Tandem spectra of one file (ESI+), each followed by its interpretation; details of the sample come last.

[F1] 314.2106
159.0678 8
160.0757 42 C10H10NO+
172.0757 152 C11H10NO+
229.0862 11
230.0896 21
255.2512 5
272.1367 25
296.2008 135 C20H26NO+ (loss of H2O)
314.2111 999 C20H28NO2+ precursor
Identity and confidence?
Best ion formula, uncertain: C20H28NO2+. RT = 4.2 min

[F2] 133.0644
79.0544 127 C6H7+ (loss of C3H2O)
85.0395 11
87.0999 24
88.0215 100
89.0017 77
90.0004 12
98.0073 24
103.0541 50 C8H7+ (loss of CH2O)
105.0699 478 C8H9+ (loss of CO)
117.9594 20
123.0804 212
133.0648 999 C9H9O+ precursor
Annotation?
The ion is C9H9O+. Class: Benzene and substituted derivatives. RT = 5.0 min

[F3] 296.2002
159.0678 23
168.0806 12
184.0756 128 C12H10NO+
185.0833 447 C12H11NO+•
296.2003 999 C20H26NO+ precursor
Annotation?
The ion is C20H26NO+. RT = 4.8 min

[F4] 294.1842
168.0806 16
184.0756 186 C12H10NO+
185.0834 599 C12H11NO+•
225.1144 13
294.1847 999 C20H24NO+ precursor
What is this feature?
Best formula C20H23NO as [M+H]+; not identified further. RT = 4.5 min

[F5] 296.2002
159.0679 30
172.0760 12
183.0679 14
184.0757 105 C12H10NO+
185.0835 322 C12H11NO+•
186.0907 7
197.0833 7
198.0908 7
210.0914 8
211.0991 9
296.2004 999 C20H26NO+ precursor
Annotation?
Level 4: C20H26NO+. RT = 4.9 min

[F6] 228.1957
79.0544 56 C6H7+
81.0701 383 C6H9+
83.0856 398 C6H11+
85.0648 29
90.9768 139
91.0541 28
91.9800 21
93.0700 121 C7H9+
95.0856 999 C7H11+
97.0648 74 C6H9O+
97.1013 252 C7H13+
99.0805 25
105.0698 31
107.0854 72 C8H11+
109.1013 642 C8H13+
111.0805 116 C7H11O+
111.1168 58 C8H15+
119.0855 158 C9H11+
121.1010 22
123.0802 50 C8H11O+
123.1171 115 C9H15+
125.0960 22
129.0908 21
133.1011 205 C10H13+ (loss of C3H13NO2)
135.1166 65 C10H15+ (loss of C3H11NO2)
137.0962 78
147.1169 91 C11H15+ (loss of C2H11NO2)
149.1326 82 C11H17+ (loss of C2H9NO2)
151.1120 30
151.1482 138 C11H19+ (loss of C2H7NO2)
163.9652 24
175.1482 704 C13H19+ (loss of 2 H2O + NH3)
193.1589 340 C13H21O+ (loss of H2O + NH3)
210.2207 28
211.1694 106 C13H23O2+ (loss of NH3)
228.1974 166 C13H26NO2+ precursor
Best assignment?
The ion is C13H26NO2+. Class: Fatty Acyls. RT = 3.8 min

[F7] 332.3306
91.0542 364 C7H7+
119.0855 25 C9H11+
240.2685 226 C16H34N+ (loss of C7H8)
332.3308 999 C23H42N+ precursor
Which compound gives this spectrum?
Benzyl-dimethyl-tetradecylammonium, CCCCCCCCCCCCCC[N+](C)(C)Cc1ccccc1 or a close isomer (C23H42N, [M]+). RT = 5.6 min.
Structure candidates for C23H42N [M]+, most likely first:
Benzyl-dimethyl-tetradecylammonium, CCCCCCCCCCCCCC[N+](C)(C)Cc1ccccc1: 99%
other: 1%

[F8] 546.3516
83.0072 48
86.0965 323 C5H12N+
87.0441 48
89.0597 999
95.0858 63
104.1071 333 C5H14NO+
113.0598 68
121.0649 344 C8H9O+
133.0860 534
135.0800 64
140.0686 100
146.9818 891 C2H5NaO4P+
165.0914 91
177.1124 124
209.1181 65
216.9230 62
247.2061 123
260.9333 60
291.2318 332 C19H31O2+
341.3044 491 C21H41O3+
403.2294 81
407.3164 61
487.2802 707 C23H45NaO7P+ (loss of C3H9N)
529.3761 73
546.3513 320 C26H54NNaO7P+ precursor
Best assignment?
[M+Na]+ of C26H54NO7P. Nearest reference: LPC 18:0; the fit is partial. The spectrum gives chain length, not branching or attachment site. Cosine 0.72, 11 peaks. RT = 5.5 min

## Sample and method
Sample origin: Homo sapiens
Mass spectrometer: Q Exactive
Run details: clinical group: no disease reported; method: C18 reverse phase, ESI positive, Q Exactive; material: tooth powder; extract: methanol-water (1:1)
Dataset: phase2 1000 teeth
Repository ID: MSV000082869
